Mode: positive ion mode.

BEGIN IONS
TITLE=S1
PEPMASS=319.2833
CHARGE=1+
151.096 100 C6H15O4+
319.280 56
133.083 14
89.057 10
107.070 8 C4H11O3+
225.221 7
111.114 6
85.100 6 C6H13+
97.102 5 C7H13+
263.935 5
END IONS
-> C18H38O4, [M+H]+: Triethylene Glycol Monododecyl Ether or an isomer (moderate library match). CCCCCCCCCCCCOCCOCCOCCO Chain, branch and double-bond positions are not determined. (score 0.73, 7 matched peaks). Retention 402 s.

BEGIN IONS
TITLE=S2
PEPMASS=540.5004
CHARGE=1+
250.251 100 C17H32N+
522.485 91 C33H64NO3+ (loss of H2O)
523.493 36
87.040 20
265.243 19
524.491 18
251.256 18
268.264 17 C17H34NO+
238.246 15
203.122 13
END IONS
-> Composition C33H66NO4+; not identified further. (p = 0.94). Retention 557 s.

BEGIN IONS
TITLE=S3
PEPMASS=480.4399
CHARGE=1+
226.216 100 C14H28NO+
244.227 61 C14H30NO2+
227.221 20
480.444 7 C30H58NO3+ precursor
245.226 4 C18H29+
198.192 4
END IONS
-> Composition C30H58NO3+; not identified further. (p = 0.98). Retention 556 s.

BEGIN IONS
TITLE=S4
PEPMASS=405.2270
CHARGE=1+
325.271 100 C18H38NaO3+ (loss of SO3)
326.273 20
405.232 11 C18H38NaO6S+ precursor
END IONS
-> C18H38NaO6S+; most likely C18H38O6S as [M+Na]+. No structure assigned. Likely class: Organic sulfuric acids and derivatives. (p = 0.95). Retention 392 s.
Candidates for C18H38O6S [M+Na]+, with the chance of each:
0.43 2-(2-tetradecoxyethoxy)ethyl hydrogen sulfate, CCCCCCCCCCCCCCOCCOCCOS(=O)(=O)O
0.57 not listed

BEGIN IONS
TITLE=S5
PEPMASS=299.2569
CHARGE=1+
237.221 100 C16H29O+ (loss of C2H6O2)
299.257 73 C18H35O3+ precursor
219.210 46 C16H27+ (loss of C2H8O3)
255.230 22 C16H31O2+ (loss of C2H4O)
238.222 20
85.099 17
285.234 17
169.033 17
135.118 12 C10H15+
97.062 12
END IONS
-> Composition C18H35O3+; not identified further. (p = 0.99). Retention 437 s.

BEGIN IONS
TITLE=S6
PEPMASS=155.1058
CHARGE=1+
155.106 100 C9H15O2+ precursor
109.101 28 C8H13+ (loss of CH2O2)
137.096 22 C9H13O+ (loss of H2O)
85.028 14 C4H5O2+ (loss of C5H10)
119.084 9 C9H11+ (loss of 2 H2O)
95.081 8
99.044 8 C5H7O2+ (loss of C4H8)
91.052 8
97.100 6 C7H13+ (loss of C2H2O2)
138.098 6
END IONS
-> C9H15O2+; most likely C9H14O2 as [M+H]+. No structure assigned. (p = 0.88). Retention 213 s.
Candidates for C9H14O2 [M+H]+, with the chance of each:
0.38 4-methyl-2-propan-2-yl-2,3-dihydropyran-6-one, CC1=CC(=O)OC(C(C)C)C1
0.16 2-nonen-4-olide, CCCCCC1C=CC(=O)O1
0.04 2-butan-2-yl-2,3-dihydropyran-6-one, CCC(C)C1CC=CC(=O)O1
0.03 2-butyl-3-methyl-2H-furan-5-one, CCCCC1OC(=O)C=C1C
0.03 2-(3-methylcyclohexen-1-yl)acetic acid, CC1C=C(CC(=O)O)CCC1
0.36 not listed

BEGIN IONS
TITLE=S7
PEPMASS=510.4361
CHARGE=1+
510.434 100 C27H60NO7+ precursor
493.412 95 C27H57O7+ (loss of NH3)
494.413 56
283.173 29 C12H27O7+
133.086 20
177.110 13
428.344 11
163.113 10
95.086 6 C7H11+
491.363 6
END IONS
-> Composition C27H60NO7+; not identified further. Another ion of the same compound would help confirm this. (p = 0.95). Retention 463 s.

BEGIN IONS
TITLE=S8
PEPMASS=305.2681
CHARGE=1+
151.096 100 C6H15O4+
305.270 68 C17H37O4+ precursor
133.086 41
89.058 34
243.234 9
97.100 6
155.179 5 C11H23+
END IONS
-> C17H37O4+; most likely C17H36O4 as [M+H]+. No structure assigned. Likely class: Organooxygen compounds. (p = 0.98). Retention 332 s.
Candidates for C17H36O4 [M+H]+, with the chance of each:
0.59 2-[2-(2-undecoxyethoxy)ethoxy]ethanol, CCCCCCCCCCCOCCOCCOCCO
0.41 not listed

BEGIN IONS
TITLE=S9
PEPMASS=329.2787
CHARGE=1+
226.215 100 C14H28NO+
329.278 29 C18H37N2O3+ precursor
227.221 22
END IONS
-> Composition C18H37N2O3+; not identified further. (p = 0.99). Retention 261 s.
Candidates, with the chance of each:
0.25 carboxymethyl-[2-(dodecanoylamino)ethyl]-dimethylazanium, CCCCCCCCCCCC(=O)NCC[N+](C)(C)CC(=O)[O-] as [M+H]+
0.08 carboxymethyl-dimethyl-[3-(undecanoylamino)propyl]azanium, CCCCCCCCCCC(=O)NCCC[N+](C)(C)CC(=O)O as [M]+
0.67 not listed

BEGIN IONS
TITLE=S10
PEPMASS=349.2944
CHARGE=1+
349.293 100 C19H41O5+ precursor
195.122 52 C8H19O5+
89.059 27
133.085 19
177.113 11
151.097 7 C6H15O4+
243.232 6 C15H31O2+
107.069 4 C4H11O3+
196.131 4
85.100 4 C6H13+
END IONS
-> C19H41O5+; most likely C19H40O5 as [M+H]+. No structure assigned. Likely class: Organooxygen compounds. (p = 0.94). Retention 336 s.
Candidates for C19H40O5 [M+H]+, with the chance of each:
0.07 2-[2-[2-(2-undecoxyethoxy)ethoxy]ethoxy]ethanol, CCCCCCCCCCCOCCOCCOCCOCCO
0.06 2-[2-[2-(2-undecan-2-yloxyethoxy)ethoxy]ethoxy]ethanol, CCCCCCCCCC(C)OCCOCCOCCOCCO
0.87 not listed

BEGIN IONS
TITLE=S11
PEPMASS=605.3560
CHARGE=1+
525.401 100 C27H57O9+ (loss of SO3)
526.400 33
371.228 16 C16H35O9+
177.110 14 C8H17O4+
133.085 12 C6H13O3+
243.233 10 C15H31O2+
287.255 6
527.407 6
END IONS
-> C27H57O12S+; most likely C27H56O12S as [M+H]+. No structure assigned. (p = 0.94). Retention 345 s.
Candidates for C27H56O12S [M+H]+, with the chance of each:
0.22 CCCCCCCCCCCOCCOCCOCCOCCOCCOCCOCCOCCOS(=O)(=O)O (in silico)
0.78 not listed

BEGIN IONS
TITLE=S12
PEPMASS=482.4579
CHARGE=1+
226.215 100 C14H28NO+
244.227 59 C14H30NO2+
227.219 17
254.250 14
272.260 14 C16H34NO2+
482.452 9 C30H60NO3+ precursor
245.225 7 C18H29+
END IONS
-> C30H60NO3+; most likely C30H59NO3 as [M+H]+. No structure assigned. Likely class: Fatty Acyls. (p = 0.98). Retention 580 s.
Candidates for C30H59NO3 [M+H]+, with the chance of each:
0.16 CCCCCCCCCCCCCCCC(=O)OCCNC(=O)CCCCCCCCCCC (in silico)
0.84 not listed

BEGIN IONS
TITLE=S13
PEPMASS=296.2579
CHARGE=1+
237.221 100 C16H29O+ (loss of C2H5NO)
255.232 91 C16H31O2+ (loss of C2H3N)
219.208 47
97.101 15 C7H13+
238.224 13
97.064 11 C6H9O+
149.130 11
109.102 11 C8H13+
143.105 10
171.138 9 C10H19O2+
END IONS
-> Composition C18H34NO2+; not identified further. Another ion of the same compound would help confirm this. (p = 0.98). Retention 432 s.

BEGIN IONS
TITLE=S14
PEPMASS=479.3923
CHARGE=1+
479.392 100 C26H55O7+ precursor
283.174 56 C12H27O7+
177.110 48
133.085 48
285.276 20
284.172 16
89.059 14
286.283 8
329.305 8 C20H41O3+
241.252 8 C16H33O+
END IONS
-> C26H55O7+; most likely C26H54O7 as [M+H]+. No structure assigned. Likely class: Organooxygen compounds. (p = 0.94). Retention 441 s.
Candidates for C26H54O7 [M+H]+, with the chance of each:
0.47 3,6,9,12,15,18-Hexaoxadotriacontan-1-ol, CCCCCCCCCCCCCCOCCOCCOCCOCCOCCOCCO
0.53 not listed

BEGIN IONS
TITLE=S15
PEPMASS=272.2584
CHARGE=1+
254.246 100 C16H32NO+ (loss of H2O)
255.259 20
235.208 16
255.191 15
195.185 13
253.191 12
224.231 11
159.072 10
95.085 9 C7H11+
225.004 9
END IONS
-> Composition C16H34NO2+; not identified further. (p = 0.95). Retention 309 s.
Candidates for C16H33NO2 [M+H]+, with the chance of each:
0.14 3-dehydrohexadecasphinganine, CCCCCCCCCCCCCC(=O)C(N)CO
0.86 not listed

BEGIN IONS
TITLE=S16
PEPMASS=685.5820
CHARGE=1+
240.231 100 C15H30NO+
343.295 44 C19H39N2O3+
685.583 23 C38H77N4O6+ precursor
241.235 16
344.299 8
END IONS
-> Composition C38H77N4O6+; not identified further. (p = 0.97). Retention 282 s.
Candidates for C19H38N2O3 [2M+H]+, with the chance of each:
0.30 Lauramidopropyl betaine, CCCCCCCCCCCC(=O)NCCC[N+](C)(C)CC(=O)[O-]
0.70 not listed

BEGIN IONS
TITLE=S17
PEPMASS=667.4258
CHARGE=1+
345.206 100
327.195 28
346.213 19
328.196 9
261.242 5 C15H33O3+
327.246 5
252.170 5
453.257 5
347.204 5
135.083 4 C6H15OS+
END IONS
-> Composition C32H68NaO8S2+; not identified further. Another ion of the same compound would help confirm this. (p = 0.93). Retention 320 s.

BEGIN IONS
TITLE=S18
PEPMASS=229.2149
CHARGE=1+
229.215 100 C14H29O2+ precursor
103.075 10 C5H11O2+
117.090 2 C6H13O2+
89.058 2
111.081 1 C7H11O+
85.100 1 C6H13+
101.058 1
83.084 1 C6H11+
159.139 1
97.100 1 C7H13+
END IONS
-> Composition C14H29O2+; not identified further. Likely class: Fatty Acyls. May be an in-source fragment. (p = 1.00). Retention 418 s.

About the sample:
Organism or sample type: Homo sapiens
Acquired on: maXis
Preparation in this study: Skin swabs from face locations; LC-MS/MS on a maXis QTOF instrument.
Time: day 1, 0 hours after first use
Treatment: Colgate facial cleanser
Material: facial skin swab
Study: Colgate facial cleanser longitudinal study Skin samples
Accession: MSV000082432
